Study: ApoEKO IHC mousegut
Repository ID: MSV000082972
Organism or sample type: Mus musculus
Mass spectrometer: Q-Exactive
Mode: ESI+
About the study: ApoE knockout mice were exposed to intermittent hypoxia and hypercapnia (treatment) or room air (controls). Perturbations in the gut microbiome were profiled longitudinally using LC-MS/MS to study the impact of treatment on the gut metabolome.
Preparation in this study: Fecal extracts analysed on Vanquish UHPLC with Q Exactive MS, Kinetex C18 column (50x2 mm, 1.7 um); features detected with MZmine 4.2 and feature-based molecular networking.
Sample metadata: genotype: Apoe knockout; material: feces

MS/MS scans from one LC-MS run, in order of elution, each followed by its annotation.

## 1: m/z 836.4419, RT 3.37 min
70.0656 [9] "C4H8N+";
86.0967 [100] "C5H12N+";
120.0813 [51] "C8H10N+";
201.1244 [100] "C9H17N2O3+";
229.1188 [51] "C10H17N2O4+";
233.1653 [30] "C14H21N2O+";
261.1604 [21] "C15H21N2O2+";
344.1459 [62] "C14H22N3O7+";
345.1497 [10];
457.2306 [14]
ID: Likely formula C39H61N7O13 ([M+H]+, ion C39H62N7O13+). Likely class: Polypeptides. Confidence 0.93.

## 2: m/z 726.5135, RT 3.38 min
72.0812 [60] "C4H10N+";
86.0966 [53] "C5H12N+";
157.1339 [51] "C8H17N2O+";
185.1292 [100] "C9H17N2O2+";
185.1656 [27] "C10H21N2O+";
199.1451 [24] "C10H19N2O2+";
213.1605 [34] "C11H21N2O2+";
284.1974 [81] "C14H26N3O3+";
312.2286 [17] "C16H30N3O3+";
383.2660 [45]
ID: Likely formula C36H67N7O8 ([M+H]+, ion C36H68N7O8+). Confidence 0.97.

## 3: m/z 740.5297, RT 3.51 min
72.0812 [45] "C4H10N+";
86.0966 [57] "C5H12N+";
157.1339 [46] "C8H17N2O+";
185.1293 [100] "C9H17N2O2+";
185.1656 [32] "C10H21N2O+";
213.1605 [32] "C11H21N2O2+";
227.1758 [15] "C12H23N2O2+";
239.1758 [16] "C13H23N2O2+";
284.1974 [80] "C14H26N3O3+";
397.2817 [39]
ID: Likely formula C37H69N7O8 ([M+H]+, ion C37H70N7O8+). Confidence 0.99.

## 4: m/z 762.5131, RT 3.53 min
70.0656 [54] "C4H8N+";
72.0812 [69] "C4H10N+";
84.0810 [20] "C5H10N+";
86.0967 [100] "C5H12N+";
110.0717 [32] "C5H8N3+";
120.0812 [31] "C8H10N+";
197.1295 [21] "C10H17N2O2+";
214.1550 [27] "C10H20N3O2+";
391.2690 [19];
762.5101 [34] "C37H69N7NaO8+ (precursor)"
ID: Likely formula C37H69N7O8 ([M+Na]+, ion C37H69N7NaO8+). Confidence 0.90.

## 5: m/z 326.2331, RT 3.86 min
81.0701 [11] "C6H9+";
86.0966 [100] "C5H12N+";
93.0700 [19] "C7H9+";
95.0856 [10] "C7H11+";
107.0858 [10] "C8H11+";
132.1024 [72] "C6H14NO2+ (C12H18O2 lost)";
133.1016 [12] "C10H13+ (C8H19NO4 lost)";
135.1173 [17] "C10H15+ (C8H17NO4 lost)";
149.1328 [12] "C11H17+ (C7H15NO4 lost)";
177.1279 [13] "C12H17O+ (C6H15NO3 lost)"
ID: Likely formula C18H31NO4 ([M+H]+, ion C18H32NO4+). Confidence 0.70.
Chance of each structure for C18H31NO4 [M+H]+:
  N-<9,10-dihydrojasmonoyl>-(S)-isoleucine, CCCCCC1C(=O)CCC1CC(=O)NC(C(=O)O)C(C)CC, p=0.21
  none of these, p=0.79

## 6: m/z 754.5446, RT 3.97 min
72.0811 [45] "C4H10N+";
86.0966 [63] "C5H12N+";
157.1337 [46] "C8H17N2O+";
185.1291 [100] "C9H17N2O2+";
185.1654 [34] "C10H21N2O+";
213.1603 [33] "C11H21N2O2+";
227.1756 [17] "C12H23N2O2+";
239.1755 [16] "C13H23N2O2+";
284.1971 [83] "C14H26N3O3+";
397.2812 [43]
ID: Likely formula C38H71N7O8 ([M+H]+, ion C38H72N7O8+). Confidence 0.97.

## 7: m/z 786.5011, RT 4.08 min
85.0286 [88] "C4H5O2+";
97.0286 [79] "C5H5O2+";
133.0500 [42] "C5H9O4+";
145.0500 [46] "C6H9O4+";
175.1486 [41] "C13H19+";
207.1750 [45] "C14H23O+";
421.3469 [62] "C30H45O+";
439.3574 [100] "C30H47O2+";
440.3610 [40];
457.3682 [56] "C30H49O3+"
ID: Ion formula C41H72NO13+; adduct and structure open. Confidence 0.98.

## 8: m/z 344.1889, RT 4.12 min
69.0703 [34] "C5H9+";
81.0701 [74] "C6H9+";
93.0700 [40] "C7H9+";
95.0856 [61] "C7H11+";
121.1016 [46] "C9H13+";
155.1434 [49] "C10H19O+ (C7H11NO3S lost)";
222.1855 [99] "C14H24NO+ (C3H6O3S lost)";
223.1696 [34] "C14H23O2+ (C3H7NO2S lost)";
239.1468 [100] "C14H23OS+ (C3H7NO3 lost)";
344.1891 [75] "C17H30NO4S+ (precursor)"
ID: Ion formula C17H30NO4S+; adduct and structure open. Confidence 0.91.

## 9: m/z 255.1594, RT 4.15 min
57.0704 [9] "C4H9+ (C10H14O4 lost)";
95.0856 [10] "C7H11+ (C7H12O4 lost)";
109.1014 [17] "C8H13+ (C6H10O4 lost)";
139.0759 [15] "C8H11O2+ (C6H12O2 lost)";
149.1328 [15] "C11H17+ (C3H6O4 lost)";
151.1485 [11] "C11H19+ (C3H4O4 lost)";
167.1434 [8] "C11H19O+ (C3H4O3 lost)";
195.1388 [100] "C12H19O2+ (C2H4O2 lost)";
196.1422 [15];
255.1595 [11] "C14H23O4+ (precursor)"
ID: Ion formula C14H23O4+; adduct and structure open. Confidence 0.99.

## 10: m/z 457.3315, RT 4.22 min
95.0857 [86] "C7H11+";
107.0858 [55] "C8H11+";
119.0860 [58] "C9H11+";
147.1174 [56] "C11H15+";
173.1330 [70] "C13H17+";
175.1487 [60] "C13H19+";
187.1488 [100] "C14H19+";
189.1645 [53] "C14H21+";
201.1647 [61] "C15H21+";
233.1540 [58] "C15H21O2+"
ID: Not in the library, but it fragments like Platanic acid (CC(=O)C1CCC2(C(=O)O)CCC3(C)C(CCC4C5(C)CCC(O)C(C)(C)C5CCC43C)C12) offset by -2.0157 = -H2. (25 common, 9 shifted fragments) Formula C29H44O4, [M+H]+. Most simply two fewer hydrogens (one more ring or double bond), position undetermined. The formula is firmer than the structure.

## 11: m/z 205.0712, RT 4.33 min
61.0289 [14] "C2H5O2+ (C6H8O4 lost)";
69.0339 [21] "C4H5O+ (C4H8O5 lost)";
81.0337 [8] "C5H5O+ (C3H8O5 lost)";
85.0286 [100] "C4H5O2+ (C4H8O4 lost)";
97.0286 [15] "C5H5O2+ (C3H8O4 lost)";
99.0442 [8] "C5H7O2+ (C3H6O4 lost)";
109.0287 [38] "C6H5O2+ (C2H8O4 lost)";
113.9641 [12];
120.0813 [9];
127.0395 [36] "C6H7O3+ (C2H6O3 lost)"
ID: Ion formula C8H13O6+; adduct and structure open. Confidence 0.94.

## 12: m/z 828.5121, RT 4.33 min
69.0339 [19] "C4H5O+";
85.0286 [49] "C4H5O2+";
97.0286 [56] "C5H5O2+";
99.0442 [14] "C5H7O2+";
109.0287 [82] "C6H5O2+";
127.0395 [82] "C6H7O3+";
145.0500 [71] "C6H9O4+";
187.0607 [21] "C8H11O5+";
205.0713 [100] "C8H13O6+";
439.3574 [12] "C30H47O2+"
ID: Likely formula C43H70O14 ([M+NH4]+, ion C43H74NO14+). Confidence 0.98.
